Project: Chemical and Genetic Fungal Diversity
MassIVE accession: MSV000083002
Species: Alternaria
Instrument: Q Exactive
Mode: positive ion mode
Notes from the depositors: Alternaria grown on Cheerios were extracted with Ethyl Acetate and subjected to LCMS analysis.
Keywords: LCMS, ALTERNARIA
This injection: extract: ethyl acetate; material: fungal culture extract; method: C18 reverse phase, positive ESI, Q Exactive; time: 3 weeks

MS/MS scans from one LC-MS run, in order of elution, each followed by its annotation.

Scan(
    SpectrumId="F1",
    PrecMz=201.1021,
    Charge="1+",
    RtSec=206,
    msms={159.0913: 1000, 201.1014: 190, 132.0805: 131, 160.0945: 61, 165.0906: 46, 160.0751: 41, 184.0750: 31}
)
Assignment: The ion is C12H13N2O+.
Fragment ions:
  201.1014 C12H13N2O+ precursor
  160.0751 C10H10NO+ (loss of C2H3N)
  159.0913 C10H11N2+ (loss of C2H2O)
  132.0805 C9H10N+ (loss of C3H3NO)

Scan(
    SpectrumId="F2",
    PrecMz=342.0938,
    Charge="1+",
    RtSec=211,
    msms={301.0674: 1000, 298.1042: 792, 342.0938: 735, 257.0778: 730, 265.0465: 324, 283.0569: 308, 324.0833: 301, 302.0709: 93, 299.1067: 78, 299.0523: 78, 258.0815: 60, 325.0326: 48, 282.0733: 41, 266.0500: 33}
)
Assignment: The ion is C16H17NNaO6+. This ion alone may not settle the call.
Fragment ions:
  342.0938 C16H17NNaO6+ precursor
  324.0833 C16H15NNaO5+ (loss of H2O)
  301.0674 C14H14NaO6+ (loss of C2H3N)
  299.0523 C14H12NaO6+ (loss of C2H5N)
  298.1042 C15H17NNaO4+ (loss of CO2)
  283.0569 C14H12NaO5+ (loss of C2H5NO)
  282.0733 C14H13NNaO4+ (loss of C2H4O2)
  265.0465 C14H10NaO4+ (loss of C2H7NO2)
  257.0778 C13H14NaO4+ (loss of C3H3NO2)

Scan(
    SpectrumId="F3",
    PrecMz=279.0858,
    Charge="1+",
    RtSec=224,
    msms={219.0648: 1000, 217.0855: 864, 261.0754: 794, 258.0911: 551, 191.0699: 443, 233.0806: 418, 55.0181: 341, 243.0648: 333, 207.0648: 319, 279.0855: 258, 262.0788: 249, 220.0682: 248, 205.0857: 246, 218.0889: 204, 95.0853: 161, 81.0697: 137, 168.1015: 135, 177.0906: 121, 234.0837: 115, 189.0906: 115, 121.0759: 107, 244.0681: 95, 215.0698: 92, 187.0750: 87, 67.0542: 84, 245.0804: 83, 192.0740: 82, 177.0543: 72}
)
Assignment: Ion C14H15O6+, likely [M+H]+ of C14H14O6; structure open.
Fragment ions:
  279.0855 C14H15O6+ precursor
  261.0754 C14H13O5+ (loss of H2O)
  243.0648 C14H11O4+ (loss of 2 H2O)
  233.0806 C13H13O4+ (loss of CH2O2)
  219.0648 C12H11O4+ (loss of C2H4O2)
  217.0855 C13H13O3+ (loss of CH2O3)
  215.0698 C13H11O3+ (loss of CH2O2 + H2O)
  207.0648 C11H11O4+ (loss of C3H4O2)
  205.0857 C12H13O3+ (loss of C2H2O3)
  191.0699 C11H11O3+ (loss of C3H4O3)
  189.0906 C12H13O2+ (loss of C2H2O4)
  187.0750 C12H11O2+ (loss of C2H4O4)
  177.0906 C11H13O2+
  177.0543 C10H9O3+
  95.0853 C7H11+
  81.0697 C6H9+
  67.0542 C5H7+
  55.0181 C3H3O+

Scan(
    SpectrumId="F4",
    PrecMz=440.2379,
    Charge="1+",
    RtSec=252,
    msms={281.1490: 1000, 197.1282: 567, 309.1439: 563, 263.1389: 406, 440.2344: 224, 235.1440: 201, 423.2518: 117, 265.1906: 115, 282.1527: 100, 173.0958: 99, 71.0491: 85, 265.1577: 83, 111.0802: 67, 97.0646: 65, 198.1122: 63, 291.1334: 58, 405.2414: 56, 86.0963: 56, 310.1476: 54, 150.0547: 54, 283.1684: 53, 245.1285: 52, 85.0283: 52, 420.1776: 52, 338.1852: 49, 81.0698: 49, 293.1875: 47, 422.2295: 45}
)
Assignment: Formula only (level 4): C21H33N3O7, [M+H]+.
Fragment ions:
  440.2344 C21H34N3O7+ precursor
  338.1852 C20H24N3O2+
  309.1439 C15H21N2O5+
  291.1334 C15H19N2O4+
  283.1684 C19H23O2+
  281.1490 C14H21N2O4+
  265.1906 C15H25N2O2+
  265.1577 C19H21O+
  263.1389 C14H19N2O3+
  245.1285 C14H17N2O2+
  235.1440 C13H19N2O2+
  198.1122 C10H16NO3+
  197.1282 C10H17N2O2+
  173.0958 C12H13O+
  150.0547 C8H8NO2+
  111.0802 C7H11O+
  97.0646 C6H9O+
  86.0963 C5H12N+
  85.0283 C4H5O2+
  81.0698 C6H9+
  71.0491 C4H7O+

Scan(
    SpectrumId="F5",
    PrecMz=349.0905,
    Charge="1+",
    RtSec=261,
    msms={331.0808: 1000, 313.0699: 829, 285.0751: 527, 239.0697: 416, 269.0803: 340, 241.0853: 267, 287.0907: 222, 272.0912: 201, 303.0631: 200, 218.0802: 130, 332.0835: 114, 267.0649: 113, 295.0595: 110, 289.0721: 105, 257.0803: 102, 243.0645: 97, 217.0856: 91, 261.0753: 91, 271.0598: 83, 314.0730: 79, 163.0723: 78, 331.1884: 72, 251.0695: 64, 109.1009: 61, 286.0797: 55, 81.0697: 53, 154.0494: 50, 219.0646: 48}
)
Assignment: Ion C17H17O8+, likely [M+H]+ of C17H16O8; structure open.
Fragment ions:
  331.0808 C17H15O7+ (loss of H2O)
  313.0699 C17H13O6+ (loss of 2 H2O)
  295.0595 C17H11O5+ (loss of 3 H2O)
  287.0907 C16H15O5+ (loss of CH2O3)
  285.0751 C16H13O5+ (loss of CH2O2 + H2O)
  271.0598 C15H11O5+ (loss of C2H6O3)
  269.0803 C16H13O4+ (loss of CH4O4)
  267.0649 C16H11O4+ (loss of CH6O4)
  261.0753 C14H13O5+ (loss of C3H4O3)
  257.0803 C15H13O4+ (loss of C2H4O4)
  251.0695 C16H11O3+ (loss of CH6O5)
  243.0645 C14H11O4+
  241.0853 C15H13O3+
  239.0697 C15H11O3+
  219.0646 C12H11O4+
  217.0856 C13H13O3+
  81.0697 C6H9+

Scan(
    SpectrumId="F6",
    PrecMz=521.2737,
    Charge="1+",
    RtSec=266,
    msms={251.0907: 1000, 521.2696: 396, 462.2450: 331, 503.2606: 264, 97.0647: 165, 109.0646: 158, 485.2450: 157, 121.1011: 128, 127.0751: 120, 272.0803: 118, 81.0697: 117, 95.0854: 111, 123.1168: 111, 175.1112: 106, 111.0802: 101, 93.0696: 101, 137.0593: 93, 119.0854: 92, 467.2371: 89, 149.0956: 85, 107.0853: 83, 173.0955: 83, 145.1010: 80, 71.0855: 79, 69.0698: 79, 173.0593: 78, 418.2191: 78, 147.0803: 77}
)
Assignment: The ion is C28H41O9+.
Fragment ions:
  521.2696 C28H41O9+ precursor
  251.0907 C13H15O5+
  175.1112 C12H15O+
  173.0955 C12H13O+
  173.0593 C11H9O2+
  149.0956 C10H13O+
  147.0803 C10H11O+
  145.1010 C11H13+
  137.0593 C8H9O2+
  127.0751 C7H11O2+
  123.1168 C9H15+
  119.0854 C9H11+
  111.0802 C7H11O+
  109.0646 C7H9O+
  107.0853 C8H11+
  97.0647 C6H9O+
  95.0854 C7H11+
  93.0696 C7H9+
  81.0697 C6H9+
  71.0855 C5H11+
  69.0698 C5H9+

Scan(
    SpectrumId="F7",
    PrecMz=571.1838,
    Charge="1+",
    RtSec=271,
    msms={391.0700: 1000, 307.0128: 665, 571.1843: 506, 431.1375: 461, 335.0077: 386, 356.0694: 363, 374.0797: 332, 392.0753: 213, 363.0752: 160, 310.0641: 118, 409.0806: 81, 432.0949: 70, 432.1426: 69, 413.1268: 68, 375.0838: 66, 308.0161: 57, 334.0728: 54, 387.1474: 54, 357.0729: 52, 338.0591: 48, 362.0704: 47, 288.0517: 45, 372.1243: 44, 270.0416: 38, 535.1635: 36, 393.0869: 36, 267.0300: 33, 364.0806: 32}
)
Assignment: Precursor ion composition C28H24FN8O5+; no structure assigned.
Fragment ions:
  571.1843 C28H24FN8O5+ precursor
  431.1375 C21H16FN8O2+
  413.1268 C21H14FN8O+
  334.0728 C17H9FN5O2+

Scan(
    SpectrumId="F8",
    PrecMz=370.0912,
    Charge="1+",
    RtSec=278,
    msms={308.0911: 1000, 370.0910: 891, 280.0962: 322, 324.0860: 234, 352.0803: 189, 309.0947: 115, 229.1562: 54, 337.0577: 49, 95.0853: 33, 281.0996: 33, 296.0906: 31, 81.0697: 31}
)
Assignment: Ion C19H16NO7+, likely [M+H]+ of C19H15NO7; structure open.
Fragment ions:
  370.0910 C19H16NO7+ precursor
  352.0803 C19H14NO6+ (loss of H2O)
  324.0860 C18H14NO5+ (loss of CH2O2)
  308.0911 C18H14NO4+ (loss of CH2O3)
  280.0962 C17H14NO3+ (loss of C2H2O4)

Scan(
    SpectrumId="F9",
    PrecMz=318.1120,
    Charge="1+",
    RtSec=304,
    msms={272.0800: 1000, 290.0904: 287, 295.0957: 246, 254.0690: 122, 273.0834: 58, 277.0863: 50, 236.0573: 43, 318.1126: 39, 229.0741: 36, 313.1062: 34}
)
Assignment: No annotation.

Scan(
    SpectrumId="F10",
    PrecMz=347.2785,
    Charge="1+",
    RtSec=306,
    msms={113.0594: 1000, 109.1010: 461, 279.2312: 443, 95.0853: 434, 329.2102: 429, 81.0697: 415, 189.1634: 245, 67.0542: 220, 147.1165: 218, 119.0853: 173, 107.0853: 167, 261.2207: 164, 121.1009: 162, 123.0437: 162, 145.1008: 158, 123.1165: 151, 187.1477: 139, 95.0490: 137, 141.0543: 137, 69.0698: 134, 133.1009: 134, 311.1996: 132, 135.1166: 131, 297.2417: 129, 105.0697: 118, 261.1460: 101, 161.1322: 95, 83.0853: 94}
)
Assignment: Ion C19H39O5+, likely [M+H]+ of C19H38O5; structure open.
Fragment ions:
  297.2417 C18H33O3+ (loss of CH6O2)
  279.2312 C18H31O2+ (loss of CH8O3)
  261.2207 C18H29O+ (loss of CH10O4)
  189.1634 C14H21+
  187.1477 C14H19+
  161.1322 C12H17+
  147.1165 C11H15+
  145.1008 C11H13+
  141.0543 C7H9O3+
  135.1166 C10H15+
  133.1009 C10H13+
  123.1165 C9H15+
  123.0437 C7H7O2+
  119.0853 C9H11+
  113.0594 C6H9O2+
  109.1010 C8H13+
  107.0853 C8H11+
  105.0697 C8H9+
  95.0853 C7H11+
  95.0490 C6H7O+
  83.0853 C6H11+
  81.0697 C6H9+
  69.0698 C5H9+
  67.0542 C5H7+

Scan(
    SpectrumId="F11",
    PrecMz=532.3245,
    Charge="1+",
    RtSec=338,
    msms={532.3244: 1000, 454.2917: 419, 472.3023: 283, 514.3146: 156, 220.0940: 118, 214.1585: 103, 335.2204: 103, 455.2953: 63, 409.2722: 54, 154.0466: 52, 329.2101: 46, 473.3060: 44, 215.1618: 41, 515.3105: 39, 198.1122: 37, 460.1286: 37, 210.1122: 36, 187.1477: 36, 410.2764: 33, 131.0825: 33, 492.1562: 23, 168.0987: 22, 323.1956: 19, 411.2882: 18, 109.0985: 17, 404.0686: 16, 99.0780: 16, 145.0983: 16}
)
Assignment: Ion C28H47NNaO7+, likely [M+Na]+ of C28H47NO7; structure open.
Fragment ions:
  532.3244 C28H47NNaO7+ precursor
  472.3023 C26H43NNaO5+ (loss of C2H4O2)
  454.2917 C26H41NNaO4+ (loss of C2H6O3)
  411.2882 C27H39O3+
  409.2722 C27H37O3+
  335.2204 C20H31O4+
  329.2101 C21H29O3+
  220.0940 C10H15NNaO3+
  214.1585 C15H20N+
  210.1122 C11H16NO3+
  198.1122 C10H16NO3+
  187.1477 C14H19+
  168.0987 C7H15NNaO2+
  154.0466 C5H9NNaO3+

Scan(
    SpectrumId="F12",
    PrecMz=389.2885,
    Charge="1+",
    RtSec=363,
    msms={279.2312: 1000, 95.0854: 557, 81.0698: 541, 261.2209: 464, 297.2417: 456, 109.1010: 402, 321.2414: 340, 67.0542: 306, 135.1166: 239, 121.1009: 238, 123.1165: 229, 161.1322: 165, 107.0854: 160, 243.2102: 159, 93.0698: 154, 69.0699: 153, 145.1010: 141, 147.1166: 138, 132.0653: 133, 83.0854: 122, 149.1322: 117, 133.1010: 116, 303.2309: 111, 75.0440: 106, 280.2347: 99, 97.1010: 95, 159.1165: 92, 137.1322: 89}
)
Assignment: Ion C21H41O6+, likely [M+H]+ of C21H40O6; structure open.
Fragment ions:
  321.2414 C20H33O3+ (loss of CH8O3)
  303.2309 C20H31O2+ (loss of CH10O4)
  297.2417 C18H33O3+ (loss of C3H8O3)
  279.2312 C18H31O2+
  261.2209 C18H29O+
  243.2102 C18H27+
  161.1322 C12H17+
  159.1165 C12H15+
  149.1322 C11H17+
  147.1166 C11H15+
  145.1010 C11H13+
  137.1322 C10H17+
  135.1166 C10H15+
  133.1010 C10H13+
  123.1165 C9H15+
  109.1010 C8H13+
  107.0854 C8H11+
  97.1010 C7H13+
  95.0854 C7H11+
  93.0698 C7H9+
  83.0854 C6H11+
  81.0698 C6H9+
  75.0440 C3H7O2+
  69.0699 C5H9+
  67.0542 C5H7+

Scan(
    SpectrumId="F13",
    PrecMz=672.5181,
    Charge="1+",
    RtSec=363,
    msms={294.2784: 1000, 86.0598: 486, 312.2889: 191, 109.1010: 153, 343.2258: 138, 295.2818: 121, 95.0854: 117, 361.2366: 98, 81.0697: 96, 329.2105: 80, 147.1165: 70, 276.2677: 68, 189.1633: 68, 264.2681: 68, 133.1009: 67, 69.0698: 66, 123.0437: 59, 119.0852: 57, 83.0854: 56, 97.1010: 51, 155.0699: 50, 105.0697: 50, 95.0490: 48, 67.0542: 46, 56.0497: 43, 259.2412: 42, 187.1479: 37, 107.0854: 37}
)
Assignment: Formula only (level 4): ion C41H70NO6+; adduct uncertain.
Fragment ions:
  361.2366 C22H33O4+
  343.2258 C22H31O3+
  329.2105 C21H29O3+
  312.2889 C19H38NO2+
  294.2784 C19H36NO+
  276.2677 C19H34N+
  264.2681 C18H34N+
  259.2412 C19H31+
  189.1633 C14H21+
  155.0699 C8H11O3+
  147.1165 C11H15+
  133.1009 C10H13+
  123.0437 C7H7O2+
  119.0852 C9H11+
  109.1010 C8H13+
  105.0697 C8H9+
  97.1010 C7H13+
  95.0854 C7H11+
  95.0490 C6H7O+
  83.0854 C6H11+
  81.0697 C6H9+
  69.0698 C5H9+
  67.0542 C5H7+

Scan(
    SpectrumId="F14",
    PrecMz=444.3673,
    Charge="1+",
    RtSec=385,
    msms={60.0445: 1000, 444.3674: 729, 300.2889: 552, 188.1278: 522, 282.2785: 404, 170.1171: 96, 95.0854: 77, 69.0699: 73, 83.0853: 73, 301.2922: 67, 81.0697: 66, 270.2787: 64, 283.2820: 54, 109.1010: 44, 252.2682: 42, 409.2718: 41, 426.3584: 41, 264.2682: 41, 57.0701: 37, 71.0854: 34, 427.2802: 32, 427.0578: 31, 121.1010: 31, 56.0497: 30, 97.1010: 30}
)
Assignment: The ion is C25H50NO5+.
Fragment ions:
  444.3674 C25H50NO5+ precursor
  300.2889 C18H38NO2+
  282.2785 C18H36NO+
  270.2787 C17H36NO+
  264.2682 C18H34N+
  252.2682 C17H34N+
  188.1278 C9H18NO3+
  170.1171 C9H16NO2+
  109.1010 C8H13+
  95.0854 C7H11+
  83.0853 C6H11+
  81.0697 C6H9+
  69.0699 C5H9+
  60.0445 C2H6NO+

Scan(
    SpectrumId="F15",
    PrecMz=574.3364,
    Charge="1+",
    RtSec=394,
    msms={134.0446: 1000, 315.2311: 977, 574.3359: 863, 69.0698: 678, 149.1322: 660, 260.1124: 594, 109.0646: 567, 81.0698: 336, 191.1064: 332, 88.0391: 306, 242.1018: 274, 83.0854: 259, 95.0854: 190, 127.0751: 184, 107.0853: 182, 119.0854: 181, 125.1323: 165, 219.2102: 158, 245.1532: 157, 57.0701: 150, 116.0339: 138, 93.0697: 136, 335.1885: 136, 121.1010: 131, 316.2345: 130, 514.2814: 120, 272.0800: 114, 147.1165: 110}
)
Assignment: The ion is C32H48NO8+.
Fragment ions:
  574.3359 C32H48NO8+ precursor
  315.2311 C21H31O2+
  260.1124 C11H18NO6+
  245.1532 C16H21O2+
  242.1018 C11H16NO5+
  219.2102 C16H27+
  191.1064 C12H15O2+
  149.1322 C11H17+
  147.1165 C11H15+
  134.0446 C4H8NO4+
  127.0751 C7H11O2+
  125.1323 C9H17+
  119.0854 C9H11+
  116.0339 C4H6NO3+
  109.0646 C7H9O+
  107.0853 C8H11+
  95.0854 C7H11+
  93.0697 C7H9+
  88.0391 C3H6NO2+
  83.0854 C6H11+
  81.0698 C6H9+
  69.0698 C5H9+
  57.0701 C4H9+

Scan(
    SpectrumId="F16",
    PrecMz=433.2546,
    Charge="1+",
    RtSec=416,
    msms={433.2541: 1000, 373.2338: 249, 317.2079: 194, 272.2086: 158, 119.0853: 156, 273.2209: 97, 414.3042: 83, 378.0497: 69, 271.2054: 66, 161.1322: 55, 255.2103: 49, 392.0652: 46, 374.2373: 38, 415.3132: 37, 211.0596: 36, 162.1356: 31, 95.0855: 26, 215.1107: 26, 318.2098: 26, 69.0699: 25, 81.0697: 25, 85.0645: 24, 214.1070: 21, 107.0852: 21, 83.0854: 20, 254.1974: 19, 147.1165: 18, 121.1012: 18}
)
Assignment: Ion C23H38NaO6+, likely [M+Na]+ of C23H38O6; structure open.
Fragment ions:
  433.2541 C23H38NaO6+ precursor
  373.2338 C21H34NaO4+ (loss of C2H4O2)
  317.2079 C18H30NaO3+
  273.2209 C19H29O+
  271.2054 C19H27O+
  255.2103 C19H27+
  211.0596 C10H11O5+
  161.1322 C12H17+
  147.1165 C11H15+
  119.0853 C9H11+
  107.0852 C8H11+
  95.0855 C7H11+
  85.0645 C5H9O+
  83.0854 C6H11+
  81.0697 C6H9+
  69.0699 C5H9+

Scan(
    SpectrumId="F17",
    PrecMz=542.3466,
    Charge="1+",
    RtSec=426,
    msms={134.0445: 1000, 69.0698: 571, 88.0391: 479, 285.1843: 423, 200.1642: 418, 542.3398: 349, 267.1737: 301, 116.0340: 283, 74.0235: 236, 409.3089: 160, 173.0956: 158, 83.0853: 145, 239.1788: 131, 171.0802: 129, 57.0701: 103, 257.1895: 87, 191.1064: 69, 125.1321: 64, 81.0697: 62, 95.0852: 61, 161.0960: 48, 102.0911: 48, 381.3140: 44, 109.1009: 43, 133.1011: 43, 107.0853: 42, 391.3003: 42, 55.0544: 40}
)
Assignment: Best ion formula, uncertain: C32H48NO6+. This ion alone may not settle the call.
Fragment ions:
  409.3089 C28H41O2+
  381.3140 C27H41O+
  285.1843 C19H25O2+
  267.1737 C19H23O+
  257.1895 C18H25O+
  239.1788 C18H23+
  200.1642 C11H22NO2+
  191.1064 C12H15O2+
  173.0956 C12H13O+
  171.0802 C12H11O+
  161.0960 C11H13O+
  134.0445 C4H8NO4+
  133.1011 C10H13+
  125.1321 C9H17+
  116.0340 C4H6NO3+
  109.1009 C8H13+
  107.0853 C8H11+
  102.0911 C5H12NO+
  95.0852 C7H11+
  88.0391 C3H6NO2+
  83.0853 C6H11+
  81.0697 C6H9+
  74.0235 C2H4NO2+
  69.0698 C5H9+
  57.0701 C4H9+
  55.0544 C4H7+

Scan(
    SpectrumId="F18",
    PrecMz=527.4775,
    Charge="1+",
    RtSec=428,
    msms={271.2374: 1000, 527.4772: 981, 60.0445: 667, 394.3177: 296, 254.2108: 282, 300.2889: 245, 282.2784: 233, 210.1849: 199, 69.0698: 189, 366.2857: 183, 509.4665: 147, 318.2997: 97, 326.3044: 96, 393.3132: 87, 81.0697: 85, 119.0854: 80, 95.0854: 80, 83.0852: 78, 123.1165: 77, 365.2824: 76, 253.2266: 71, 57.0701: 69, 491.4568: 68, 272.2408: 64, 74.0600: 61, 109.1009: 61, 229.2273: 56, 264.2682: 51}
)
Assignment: Best ion formula, uncertain: C31H63N2O4+.
Fragment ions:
  527.4772 C31H63N2O4+ precursor
  509.4665 C31H61N2O3+ (loss of H2O)
  491.4568 C31H59N2O2+ (loss of 2 H2O)
  326.3044 C20H40NO2+
  318.2997 C18H40NO3+
  300.2889 C18H38NO2+
  282.2784 C18H36NO+
  271.2374 C15H31N2O2+
  264.2682 C18H34N+
  254.2108 C15H28NO2+
  253.2266 C15H29N2O+
  229.2273 C13H29N2O+
  210.1849 C13H24NO+
  123.1165 C9H15+
  119.0854 C9H11+
  109.1009 C8H13+
  95.0854 C7H11+
  83.0852 C6H11+
  81.0697 C6H9+
  74.0600 C3H8NO+
  69.0698 C5H9+
  60.0445 C2H6NO+
  57.0701 C4H9+

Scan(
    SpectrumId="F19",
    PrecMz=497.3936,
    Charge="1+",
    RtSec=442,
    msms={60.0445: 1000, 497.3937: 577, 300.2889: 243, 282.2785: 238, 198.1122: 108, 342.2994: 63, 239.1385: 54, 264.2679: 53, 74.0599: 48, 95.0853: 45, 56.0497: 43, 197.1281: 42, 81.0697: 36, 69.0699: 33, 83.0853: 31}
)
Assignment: Ion C28H53N2O5+; neutral C28H52N2O5, RDBE 4; structure open.
Fragment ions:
  497.3937 C28H53N2O5+ precursor
  342.2994 C20H40NO3+
  300.2889 C18H38NO2+
  282.2785 C18H36NO+
  264.2679 C18H34N+
  239.1385 C12H19N2O3+
  198.1122 C10H16NO3+
  197.1281 C10H17N2O2+
  95.0853 C7H11+
  74.0599 C3H8NO+
  60.0445 C2H6NO+
  56.0497 C3H6N+

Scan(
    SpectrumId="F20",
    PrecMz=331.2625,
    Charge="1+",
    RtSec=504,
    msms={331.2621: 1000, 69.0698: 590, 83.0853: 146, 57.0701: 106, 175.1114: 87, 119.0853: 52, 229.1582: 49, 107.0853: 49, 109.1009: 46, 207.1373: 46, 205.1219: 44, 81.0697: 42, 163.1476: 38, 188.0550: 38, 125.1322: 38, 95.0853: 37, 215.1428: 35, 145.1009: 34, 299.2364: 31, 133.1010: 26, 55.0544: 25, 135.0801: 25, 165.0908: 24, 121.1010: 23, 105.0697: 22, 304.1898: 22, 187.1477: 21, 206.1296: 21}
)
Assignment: The ion is C22H35O2+.
Fragment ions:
  331.2621 C22H35O2+ precursor
  299.2364 C21H31O+ (loss of CH4O)
  229.1582 C16H21O+
  215.1428 C15H19O+
  207.1373 C13H19O2+
  205.1219 C13H17O2+
  175.1114 C12H15O+
  165.0908 C10H13O2+
  163.1476 C12H19+
  145.1009 C11H13+
  135.0801 C9H11O+
  133.1010 C10H13+
  125.1322 C9H17+
  119.0853 C9H11+
  109.1009 C8H13+
  107.0853 C8H11+
  95.0853 C7H11+
  83.0853 C6H11+
  81.0697 C6H9+
  69.0698 C5H9+
  57.0701 C4H9+
  55.0544 C4H7+
